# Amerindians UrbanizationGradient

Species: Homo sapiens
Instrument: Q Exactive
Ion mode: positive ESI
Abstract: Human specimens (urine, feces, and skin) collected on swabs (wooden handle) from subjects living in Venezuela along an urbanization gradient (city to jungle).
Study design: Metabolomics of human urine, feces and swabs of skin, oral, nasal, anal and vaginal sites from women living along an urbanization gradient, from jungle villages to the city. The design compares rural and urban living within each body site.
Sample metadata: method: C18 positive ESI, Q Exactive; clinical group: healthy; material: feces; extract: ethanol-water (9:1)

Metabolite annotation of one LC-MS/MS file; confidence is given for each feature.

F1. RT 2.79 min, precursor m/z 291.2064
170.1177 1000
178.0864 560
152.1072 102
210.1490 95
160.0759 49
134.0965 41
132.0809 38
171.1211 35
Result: Ion formula probably C17H27N2O2+. Confidence 0.81.
Assigned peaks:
134.0965 = C9H12N+
152.1072 = C9H14NO+
160.0759 = C10H10NO+
170.1177 = C9H16NO2+
178.0864 = C10H12NO2+
210.1490 = C12H20NO2+ (loss of C5H7N)

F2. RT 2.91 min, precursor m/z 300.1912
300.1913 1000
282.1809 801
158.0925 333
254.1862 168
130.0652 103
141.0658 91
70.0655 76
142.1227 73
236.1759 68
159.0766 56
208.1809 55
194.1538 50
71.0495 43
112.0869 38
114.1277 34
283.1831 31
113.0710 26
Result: C14H26N3O4+; most likely C14H25N3O4 as [M+H]+. No structure assigned. Confidence 0.75.
Assigned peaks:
70.0655 = C4H8N+
71.0495 = C4H7O+
112.0869 = C5H10N3+
114.1277 = C7H16N+
130.0652 = C9H8N+
141.0658 = C6H9N2O2+
142.1227 = C8H16NO+
158.0925 = C6H12N3O2+
159.0766 = C6H11N2O3+
194.1538 = C12H20NO+
208.1809 = C12H22N3+ (loss of C2H4O4)
236.1759 = C13H22N3O+ (loss of CH2O2 + H2O)
254.1862 = C13H24N3O2+ (loss of CH2O2)
282.1809 = C14H24N3O3+ (loss of H2O)
300.1913 = precursor

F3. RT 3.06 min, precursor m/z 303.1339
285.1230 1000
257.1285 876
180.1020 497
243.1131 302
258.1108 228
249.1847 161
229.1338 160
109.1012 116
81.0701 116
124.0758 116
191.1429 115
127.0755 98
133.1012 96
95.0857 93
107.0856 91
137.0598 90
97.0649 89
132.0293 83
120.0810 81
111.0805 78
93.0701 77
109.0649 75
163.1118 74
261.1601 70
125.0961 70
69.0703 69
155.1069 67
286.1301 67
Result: Ion formula C16H19N2O4+; adduct and structure open. Confidence 0.99.
Assigned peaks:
69.0703 = C5H9+
81.0701 = C6H9+
93.0701 = C7H9+
95.0857 = C7H11+
97.0649 = C6H9O+
107.0856 = C8H11+
109.0649 = C7H9O+
109.1012 = C8H13+
111.0805 = C7H11O+
120.0810 = C8H10N+
124.0758 = C7H10NO+
127.0755 = C7H11O2+
132.0293 = C4H6NO4+
137.0598 = C8H9O2+
155.1069 = C9H15O2+
163.1118 = C11H15O+
180.1020 = C10H14NO2+
191.1429 = C13H19O+
229.1338 = C14H17N2O+ (loss of C2H2O3)
243.1131 = C14H15N2O2+ (loss of C2H4O2)
257.1285 = C15H17N2O2+ (loss of CH2O2)
285.1230 = C16H17N2O3+ (loss of H2O)

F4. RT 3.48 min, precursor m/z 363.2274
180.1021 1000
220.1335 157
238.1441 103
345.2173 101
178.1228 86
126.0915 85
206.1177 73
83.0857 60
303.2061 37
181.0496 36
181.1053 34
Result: Best formula C20H30N2O4 as [M+H]+; not identified further.
Assigned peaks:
83.0857 = C6H11+
126.0915 = C7H12NO+
178.1228 = C11H16NO+
180.1021 = C10H14NO2+
206.1177 = C12H16NO2+
220.1335 = C13H18NO2+
238.1441 = C13H20NO3+
345.2173 = C20H29N2O3+ (loss of H2O)

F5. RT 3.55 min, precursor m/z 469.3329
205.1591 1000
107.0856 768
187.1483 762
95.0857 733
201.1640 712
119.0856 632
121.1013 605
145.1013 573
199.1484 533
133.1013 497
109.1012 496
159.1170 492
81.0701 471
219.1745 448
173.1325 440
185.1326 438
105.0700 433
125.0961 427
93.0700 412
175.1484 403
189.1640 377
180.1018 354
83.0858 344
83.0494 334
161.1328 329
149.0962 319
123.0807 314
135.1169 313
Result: C30H45O4+; most likely C30H44O4 as [M+H]+. No structure assigned. Confidence 0.78.
Assigned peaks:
81.0701 = C6H9+
83.0494 = C5H7O+
83.0858 = C6H11+
93.0700 = C7H9+
95.0857 = C7H11+
105.0700 = C8H9+
107.0856 = C8H11+
109.1012 = C8H13+
119.0856 = C9H11+
135.1169 = C10H15+
145.1013 = C11H13+
149.0962 = C10H13O+
159.1170 = C12H15+
161.1328 = C12H17+
173.1325 = C13H17+
175.1484 = C13H19+
185.1326 = C14H17+
187.1483 = C14H19+
189.1640 = C14H21+
199.1484 = C15H19+
201.1640 = C15H21+
205.1591 = C14H21O+
219.1745 = C15H23O+

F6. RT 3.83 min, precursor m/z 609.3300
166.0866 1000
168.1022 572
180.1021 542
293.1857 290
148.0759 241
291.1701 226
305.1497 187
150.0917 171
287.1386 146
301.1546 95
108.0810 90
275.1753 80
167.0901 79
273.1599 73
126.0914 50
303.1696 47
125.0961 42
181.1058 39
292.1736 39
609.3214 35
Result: Ion formula C33H45N4O7+; adduct and structure open. Confidence 0.96.
Assigned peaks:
108.0810 = C7H10N+
126.0914 = C7H12NO+
148.0759 = C9H10NO+
150.0917 = C9H12NO+
166.0866 = C9H12NO2+
168.1022 = C9H14NO2+
180.1021 = C10H14NO2+
273.1599 = C16H21N2O2+
275.1753 = C16H23N2O2+
287.1386 = C16H19N2O3+
291.1701 = C16H23N2O3+
293.1857 = C16H25N2O3+
301.1546 = C17H21N2O3+
303.1696 = C17H23N2O3+
305.1497 = C16H21N2O4+

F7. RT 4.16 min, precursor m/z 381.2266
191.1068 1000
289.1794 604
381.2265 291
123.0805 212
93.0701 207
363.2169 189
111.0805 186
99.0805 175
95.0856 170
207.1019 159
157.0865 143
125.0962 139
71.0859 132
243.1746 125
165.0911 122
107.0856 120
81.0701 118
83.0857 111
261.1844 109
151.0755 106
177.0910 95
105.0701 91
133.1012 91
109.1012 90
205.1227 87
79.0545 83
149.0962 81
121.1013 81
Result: Level 4: C21H32O6 | [M+H]+.
Assigned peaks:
71.0859 = C5H11+
79.0545 = C6H7+
81.0701 = C6H9+
83.0857 = C6H11+
93.0701 = C7H9+
95.0856 = C7H11+
99.0805 = C6H11O+
105.0701 = C8H9+
107.0856 = C8H11+
109.1012 = C8H13+
111.0805 = C7H11O+
149.0962 = C10H13O+
151.0755 = C9H11O2+
157.0865 = C8H13O3+
165.0911 = C10H13O2+
177.0910 = C11H13O2+
191.1068 = C12H15O2+
205.1227 = C13H17O2+
207.1019 = C12H15O3+
243.1746 = C17H23O+
261.1844 = C17H25O2+
289.1794 = C18H25O3+ (loss of C3H8O3)
363.2169 = C21H31O5+ (loss of H2O)
381.2265 = precursor

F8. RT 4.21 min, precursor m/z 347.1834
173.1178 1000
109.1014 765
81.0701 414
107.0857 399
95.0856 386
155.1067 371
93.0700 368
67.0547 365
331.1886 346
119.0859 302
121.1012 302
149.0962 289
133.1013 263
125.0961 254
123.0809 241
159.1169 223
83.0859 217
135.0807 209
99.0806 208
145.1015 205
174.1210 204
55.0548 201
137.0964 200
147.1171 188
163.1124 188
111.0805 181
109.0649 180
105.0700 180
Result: Ion formula C18H28NaO5+; adduct and structure open. Another ion of the same compound would help confirm this. Confidence 0.93.
Assigned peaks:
55.0548 = C4H7+
67.0547 = C5H7+
81.0701 = C6H9+
83.0859 = C6H11+
93.0700 = C7H9+
95.0856 = C7H11+
99.0806 = C6H11O+
105.0700 = C8H9+
107.0857 = C8H11+
109.0649 = C7H9O+
109.1014 = C8H13+
111.0805 = C7H11O+
119.0859 = C9H11+
135.0807 = C9H11O+
137.0964 = C9H13O+
145.1015 = C11H13+
147.1171 = C11H15+
149.0962 = C10H13O+
155.1067 = C9H15O2+
159.1169 = C12H15+
163.1124 = C11H15O+
173.1178 = C9H17O3+

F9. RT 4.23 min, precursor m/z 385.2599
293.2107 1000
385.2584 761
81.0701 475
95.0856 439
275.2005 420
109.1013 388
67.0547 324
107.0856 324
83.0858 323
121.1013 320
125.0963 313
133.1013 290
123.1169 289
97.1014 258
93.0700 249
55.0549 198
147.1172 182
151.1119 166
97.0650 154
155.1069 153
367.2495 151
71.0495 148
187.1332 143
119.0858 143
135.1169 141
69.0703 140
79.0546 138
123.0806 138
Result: Ion formula probably C21H37O6+. Confidence 0.70.
Assigned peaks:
55.0549 = C4H7+
67.0547 = C5H7+
69.0703 = C5H9+
71.0495 = C4H7O+
79.0546 = C6H7+
81.0701 = C6H9+
83.0858 = C6H11+
93.0700 = C7H9+
95.0856 = C7H11+
97.0650 = C6H9O+
97.1014 = C7H13+
107.0856 = C8H11+
109.1013 = C8H13+
119.0858 = C9H11+
123.1169 = C9H15+
135.1169 = C10H15+
147.1172 = C11H15+
151.1119 = C10H15O+
155.1069 = C9H15O2+
187.1332 = C10H19O3+
275.2005 = C18H27O2+
293.2107 = C18H29O3+ (loss of C3H8O3)
367.2495 = C21H35O5+ (loss of H2O)
385.2584 = precursor

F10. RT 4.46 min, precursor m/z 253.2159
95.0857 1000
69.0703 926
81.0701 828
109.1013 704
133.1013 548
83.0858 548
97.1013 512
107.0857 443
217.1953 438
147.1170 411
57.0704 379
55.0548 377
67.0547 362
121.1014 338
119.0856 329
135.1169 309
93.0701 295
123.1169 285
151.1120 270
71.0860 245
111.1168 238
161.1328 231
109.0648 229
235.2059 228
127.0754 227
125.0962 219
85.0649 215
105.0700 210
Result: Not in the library, but it fragments like FA 18:1 offset by -30.0470 = -C2H6. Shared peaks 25, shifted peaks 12. That gives C16H28O2 ([M+H]+). The formula is firmer than the structure.
Assigned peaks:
55.0548 = C4H7+
57.0704 = C4H9+
67.0547 = C5H7+
69.0703 = C5H9+
71.0860 = C5H11+
81.0701 = C6H9+
83.0858 = C6H11+
85.0649 = C5H9O+
93.0701 = C7H9+
95.0857 = C7H11+
97.1013 = C7H13+
105.0700 = C8H9+
107.0857 = C8H11+
109.0648 = C7H9O+
109.1013 = C8H13+
111.1168 = C8H15+
119.0856 = C9H11+
123.1169 = C9H15+
135.1169 = C10H15+
217.1953 = C16H25+ (loss of 2 H2O)
235.2059 = C16H27O+ (loss of H2O)

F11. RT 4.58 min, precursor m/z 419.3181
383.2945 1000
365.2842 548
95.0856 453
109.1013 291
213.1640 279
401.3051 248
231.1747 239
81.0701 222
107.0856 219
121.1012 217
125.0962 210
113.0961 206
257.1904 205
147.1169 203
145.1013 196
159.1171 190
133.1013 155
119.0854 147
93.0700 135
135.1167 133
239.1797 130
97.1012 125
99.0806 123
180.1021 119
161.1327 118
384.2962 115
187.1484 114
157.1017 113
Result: Ion formula C26H43O4+; adduct and structure open. Confidence 0.99.
Assigned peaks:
81.0701 = C6H9+
93.0700 = C7H9+
95.0856 = C7H11+
97.1012 = C7H13+
99.0806 = C6H11O+
107.0856 = C8H11+
109.1013 = C8H13+
113.0961 = C7H13O+
119.0854 = C9H11+
135.1167 = C10H15+
145.1013 = C11H13+
147.1169 = C11H15+
157.1017 = C12H13+
159.1171 = C12H15+
161.1327 = C12H17+
187.1484 = C14H19+
213.1640 = C16H21+
231.1747 = C16H23O+
257.1904 = C18H25O+
365.2842 = C26H37O+ (loss of 3 H2O)
383.2945 = C26H39O2+ (loss of 2 H2O)
401.3051 = C26H41O3+ (loss of H2O)

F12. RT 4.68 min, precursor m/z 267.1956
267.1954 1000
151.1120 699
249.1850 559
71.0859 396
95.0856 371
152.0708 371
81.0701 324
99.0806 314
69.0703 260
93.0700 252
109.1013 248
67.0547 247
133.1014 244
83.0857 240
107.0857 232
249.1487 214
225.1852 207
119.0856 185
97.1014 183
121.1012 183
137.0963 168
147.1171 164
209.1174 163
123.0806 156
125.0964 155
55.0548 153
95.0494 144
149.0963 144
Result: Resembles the [M+H]+ spectrum of FA 18:3;O (m/z 295.2268); the precursor differs by -C2H4. 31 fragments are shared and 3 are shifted. Formula C16H26O3, [M+H]+. Treat the relationship as a lead only.
Assigned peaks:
55.0548 = C4H7+
67.0547 = C5H7+
69.0703 = C5H9+
71.0859 = C5H11+
81.0701 = C6H9+
83.0857 = C6H11+
93.0700 = C7H9+
95.0494 = C6H7O+
95.0856 = C7H11+
97.1014 = C7H13+
99.0806 = C6H11O+
107.0857 = C8H11+
109.1013 = C8H13+
119.0856 = C9H11+
137.0963 = C9H13O+
147.1171 = C11H15+
151.1120 = C10H15O+
249.1850 = C16H25O2+ (loss of H2O)
267.1954 = precursor

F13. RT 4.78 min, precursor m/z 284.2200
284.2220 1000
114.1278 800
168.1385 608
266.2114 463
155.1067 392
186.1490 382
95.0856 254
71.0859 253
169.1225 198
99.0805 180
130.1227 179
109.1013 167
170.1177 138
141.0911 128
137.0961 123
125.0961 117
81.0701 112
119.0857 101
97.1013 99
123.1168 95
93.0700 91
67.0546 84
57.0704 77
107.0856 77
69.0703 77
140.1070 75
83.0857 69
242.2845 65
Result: Ion formula C16H30NO3+; adduct and structure open. Confidence 0.99.
Assigned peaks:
57.0704 = C4H9+
67.0546 = C5H7+
69.0703 = C5H9+
71.0859 = C5H11+
81.0701 = C6H9+
83.0857 = C6H11+
93.0700 = C7H9+
95.0856 = C7H11+
97.1013 = C7H13+
99.0805 = C6H11O+
107.0856 = C8H11+
109.1013 = C8H13+
114.1278 = C7H16N+
119.0857 = C9H11+
123.1168 = C9H15+
130.1227 = C7H16NO+
137.0961 = C9H13O+
140.1070 = C8H14NO+
141.0911 = C8H13O2+
155.1067 = C9H15O2+
168.1385 = C10H18NO+
169.1225 = C10H17O2+
170.1177 = C9H16NO2+
186.1490 = C10H20NO2+ (loss of C6H10O)
266.2114 = C16H28NO2+ (loss of H2O)
284.2220 = precursor

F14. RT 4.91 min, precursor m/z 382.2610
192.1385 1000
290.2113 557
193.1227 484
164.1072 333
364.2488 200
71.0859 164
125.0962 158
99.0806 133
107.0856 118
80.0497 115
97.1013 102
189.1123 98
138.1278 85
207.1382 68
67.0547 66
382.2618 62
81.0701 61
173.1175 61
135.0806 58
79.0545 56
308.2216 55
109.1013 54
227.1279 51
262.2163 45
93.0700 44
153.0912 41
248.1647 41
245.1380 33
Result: C21H36NO5+; most likely C21H35NO5 as [M+H]+. No structure assigned. Confidence 0.96.
Assigned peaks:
67.0547 = C5H7+
71.0859 = C5H11+
79.0545 = C6H7+
80.0497 = C5H6N+
81.0701 = C6H9+
93.0700 = C7H9+
97.1013 = C7H13+
99.0806 = C6H11O+
107.0856 = C8H11+
109.1013 = C8H13+
135.0806 = C9H11O+
138.1278 = C9H16N+
153.0912 = C9H13O2+
164.1072 = C10H14NO+
173.1175 = C9H17O3+
189.1123 = C9H17O4+
192.1385 = C12H18NO+
193.1227 = C12H17O2+
207.1382 = C13H19O2+
227.1279 = C12H19O4+
248.1647 = C15H22NO2+
262.2163 = C17H28NO+
290.2113 = C18H28NO2+ (loss of C3H8O3)
308.2216 = C18H30NO3+ (loss of C3H6O2)
364.2488 = C21H34NO4+ (loss of H2O)
382.2618 = precursor

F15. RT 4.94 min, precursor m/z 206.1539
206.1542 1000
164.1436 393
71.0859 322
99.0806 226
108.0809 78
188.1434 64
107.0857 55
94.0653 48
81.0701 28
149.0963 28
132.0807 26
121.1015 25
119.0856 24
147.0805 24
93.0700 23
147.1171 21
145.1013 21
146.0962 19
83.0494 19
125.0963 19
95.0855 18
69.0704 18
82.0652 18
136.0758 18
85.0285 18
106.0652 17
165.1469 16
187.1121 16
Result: Ion formula C13H20NO+; adduct and structure open. Confidence 0.96.
Assigned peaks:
69.0704 = C5H9+
71.0859 = C5H11+
81.0701 = C6H9+
82.0652 = C5H8N+
83.0494 = C5H7O+
93.0700 = C7H9+
94.0653 = C6H8N+
95.0855 = C7H11+
99.0806 = C6H11O+
106.0652 = C7H8N+
107.0857 = C8H11+ (loss of C5H9NO)
108.0809 = C7H10N+ (loss of C6H10O)
119.0856 = C9H11+ (loss of C4H9NO)
132.0807 = C9H10N+ (loss of C4H10O)
136.0758 = C8H10NO+ (loss of C5H10)
145.1013 = C11H13+ (loss of C2H7NO)
146.0962 = C10H12N+ (loss of C3H8O)
147.0805 = C10H11O+ (loss of C3H9N)
147.1171 = C11H15+ (loss of C2H5NO)
149.0963 = C10H13O+ (loss of C3H7N)
164.1436 = C11H18N+ (loss of C2H2O)
188.1434 = C13H18N+ (loss of H2O)
206.1542 = precursor

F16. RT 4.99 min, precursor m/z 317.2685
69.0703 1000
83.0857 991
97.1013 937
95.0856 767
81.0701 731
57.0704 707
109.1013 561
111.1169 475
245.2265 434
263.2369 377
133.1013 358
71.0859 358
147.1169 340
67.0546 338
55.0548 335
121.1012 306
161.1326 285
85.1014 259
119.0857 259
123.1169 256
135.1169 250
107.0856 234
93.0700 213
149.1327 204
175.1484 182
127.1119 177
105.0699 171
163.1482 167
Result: C18H37O4+; most likely C18H36O4 as [M+H]+. No structure assigned. Confidence 0.96.
Assigned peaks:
55.0548 = C4H7+
57.0704 = C4H9+
67.0546 = C5H7+
69.0703 = C5H9+
71.0859 = C5H11+
81.0701 = C6H9+
83.0857 = C6H11+
85.1014 = C6H13+
93.0700 = C7H9+
95.0856 = C7H11+
97.1013 = C7H13+
105.0699 = C8H9+
107.0856 = C8H11+
109.1013 = C8H13+
111.1169 = C8H15+
119.0857 = C9H11+
123.1169 = C9H15+
127.1119 = C8H15O+
135.1169 = C10H15+
147.1169 = C11H15+
149.1327 = C11H17+
161.1326 = C12H17+
163.1482 = C12H19+
245.2265 = C18H29+ (loss of H8O4)
263.2369 = C18H31O+ (loss of 3 H2O)

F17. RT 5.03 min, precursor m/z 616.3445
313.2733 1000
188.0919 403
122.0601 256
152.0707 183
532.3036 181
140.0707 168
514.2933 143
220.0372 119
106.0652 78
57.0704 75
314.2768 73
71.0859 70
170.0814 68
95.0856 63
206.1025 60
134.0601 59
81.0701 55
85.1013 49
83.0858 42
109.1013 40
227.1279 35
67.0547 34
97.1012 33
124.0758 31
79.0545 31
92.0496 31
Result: C27H55NO12P+; most likely C27H54NO12P as [M+H]+. No structure assigned. Confidence 0.95.
Assigned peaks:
57.0704 = C4H9+
71.0859 = C5H11+
81.0701 = C6H9+
83.0858 = C6H11+
85.1013 = C6H13+
95.0856 = C7H11+
106.0652 = C7H8N+
109.1013 = C8H13+
122.0601 = C7H8NO+
134.0601 = C8H8NO+
140.0707 = C7H10NO2+
152.0707 = C8H10NO2+
170.0814 = C8H12NO3+
188.0919 = C8H14NO4+
206.1025 = C8H16NO5+
220.0372 = C7H11NO5P+
313.2733 = C19H37O3+
514.2933 = C26H45NO7P+
532.3036 = C26H47NO8P+ (loss of CH8O4)
Possible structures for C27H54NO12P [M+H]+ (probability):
0.24 CCCCCCCCCCCCCCCC(=O)OCC(O)COP(=O)(O)OCCNCC1(O)OCC(O)C(O)C1O
0.09 CCCCCCCCCCCCCCCC(=O)OC(CO)COP(=O)(O)OCCNCC1(O)OCC(O)C(O)C1O
0.67 other

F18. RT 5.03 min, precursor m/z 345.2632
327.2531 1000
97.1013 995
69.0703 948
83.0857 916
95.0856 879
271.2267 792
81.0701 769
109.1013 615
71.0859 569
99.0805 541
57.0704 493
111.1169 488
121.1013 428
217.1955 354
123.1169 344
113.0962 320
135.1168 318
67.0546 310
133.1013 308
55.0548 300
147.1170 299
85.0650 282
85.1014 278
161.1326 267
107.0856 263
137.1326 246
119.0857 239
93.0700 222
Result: C19H37O5+; most likely C19H36O5 as [M+H]+. No structure assigned. Confidence 0.97.
Assigned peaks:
55.0548 = C4H7+
57.0704 = C4H9+
67.0546 = C5H7+
69.0703 = C5H9+
71.0859 = C5H11+
81.0701 = C6H9+
83.0857 = C6H11+
85.0650 = C5H9O+
85.1014 = C6H13+
93.0700 = C7H9+
95.0856 = C7H11+
97.1013 = C7H13+
99.0805 = C6H11O+
107.0856 = C8H11+
109.1013 = C8H13+
111.1169 = C8H15+
113.0962 = C7H13O+
119.0857 = C9H11+
123.1169 = C9H15+
135.1168 = C10H15+
137.1326 = C10H17+
147.1170 = C11H15+
161.1326 = C12H17+
217.1955 = C16H25+
271.2267 = C16H31O3+ (loss of C3H6O2)
327.2531 = C19H35O4+ (loss of H2O)

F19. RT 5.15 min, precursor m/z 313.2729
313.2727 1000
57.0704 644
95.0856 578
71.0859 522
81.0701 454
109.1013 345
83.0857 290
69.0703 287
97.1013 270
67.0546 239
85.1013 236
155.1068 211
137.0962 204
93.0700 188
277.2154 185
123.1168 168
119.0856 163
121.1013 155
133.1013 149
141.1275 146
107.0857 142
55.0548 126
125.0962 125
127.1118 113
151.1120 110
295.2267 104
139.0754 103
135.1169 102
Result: Level 3: related to FA 18:1, with +CH2O (+30.0106 Da). 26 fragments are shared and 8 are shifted. Likely C19H36O3, observed as [M+H]+. The formula is firmer than the structure.
Assigned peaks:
55.0548 = C4H7+
57.0704 = C4H9+
67.0546 = C5H7+
69.0703 = C5H9+
71.0859 = C5H11+
81.0701 = C6H9+
83.0857 = C6H11+
85.1013 = C6H13+
93.0700 = C7H9+
95.0856 = C7H11+
97.1013 = C7H13+
107.0857 = C8H11+
109.1013 = C8H13+
119.0856 = C9H11+
123.1168 = C9H15+
127.1118 = C8H15O+
135.1169 = C10H15+
137.0962 = C9H13O+
141.1275 = C9H17O+
151.1120 = C10H15O+
155.1068 = C9H15O2+
313.2727 = precursor

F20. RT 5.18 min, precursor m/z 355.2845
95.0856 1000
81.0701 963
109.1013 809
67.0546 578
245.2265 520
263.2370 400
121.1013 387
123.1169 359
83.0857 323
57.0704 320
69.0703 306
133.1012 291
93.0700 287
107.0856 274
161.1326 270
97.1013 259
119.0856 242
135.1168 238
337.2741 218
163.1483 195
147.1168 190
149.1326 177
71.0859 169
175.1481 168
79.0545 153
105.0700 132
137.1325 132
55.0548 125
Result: Ion formula C21H39O4+; adduct and structure open. Confidence 1.00.
Assigned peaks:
55.0548 = C4H7+
57.0704 = C4H9+
67.0546 = C5H7+
69.0703 = C5H9+
71.0859 = C5H11+
79.0545 = C6H7+
81.0701 = C6H9+
83.0857 = C6H11+
93.0700 = C7H9+
95.0856 = C7H11+
97.1013 = C7H13+
105.0700 = C8H9+
107.0856 = C8H11+
109.1013 = C8H13+
119.0856 = C9H11+
123.1169 = C9H15+
135.1168 = C10H15+
137.1325 = C10H17+
147.1168 = C11H15+
149.1326 = C11H17+
161.1326 = C12H17+
163.1483 = C12H19+
175.1481 = C13H19+
245.2265 = C18H29+
263.2370 = C18H31O+ (loss of C3H8O3)
337.2741 = C21H37O3+ (loss of H2O)

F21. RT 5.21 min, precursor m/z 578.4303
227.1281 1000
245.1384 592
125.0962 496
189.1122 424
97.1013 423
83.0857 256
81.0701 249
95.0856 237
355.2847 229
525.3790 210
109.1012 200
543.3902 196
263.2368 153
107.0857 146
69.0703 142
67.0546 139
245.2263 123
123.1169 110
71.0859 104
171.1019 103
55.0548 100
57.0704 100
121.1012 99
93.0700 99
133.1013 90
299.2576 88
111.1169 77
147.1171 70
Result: C30H60NO9+; most likely C30H56O9 as [M+NH4]+. No structure assigned. Confidence 1.00.
Assigned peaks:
55.0548 = C4H7+
57.0704 = C4H9+
67.0546 = C5H7+
69.0703 = C5H9+
71.0859 = C5H11+
81.0701 = C6H9+
83.0857 = C6H11+
93.0700 = C7H9+
95.0856 = C7H11+
97.1013 = C7H13+
107.0857 = C8H11+
109.1012 = C8H13+
111.1169 = C8H15+
123.1169 = C9H15+
147.1171 = C11H15+
171.1019 = C9H15O3+
189.1122 = C9H17O4+
227.1281 = C12H19O4+
245.1384 = C12H21O5+
245.2263 = C18H29+
263.2368 = C18H31O+
299.2576 = C18H35O3+
355.2847 = C21H39O4+
525.3790 = C30H53O7+ (loss of 2 H2O + NH3)
543.3902 = C30H55O8+ (loss of H2O + NH3)

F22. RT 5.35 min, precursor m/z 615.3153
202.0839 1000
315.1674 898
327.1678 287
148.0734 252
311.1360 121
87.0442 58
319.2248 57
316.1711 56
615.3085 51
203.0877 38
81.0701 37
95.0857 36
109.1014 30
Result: C33H44N4NaO6+; most likely C33H44N4O6 as [M+Na]+. No structure assigned. Confidence 0.95.
Assigned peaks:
87.0442 = C4H7O2+
148.0734 = C7H11NNaO+
202.0839 = C10H13NNaO2+
Possible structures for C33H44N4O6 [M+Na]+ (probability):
0.14 C=CC1=C(C)C(Cc2[nH]c(CC3=C(CCC(=O)O)C(C)C(=CC4NC(=O)C(C)C4CC)N3)c(CCC(=O)O)c2C)NC1=O
0.86 other
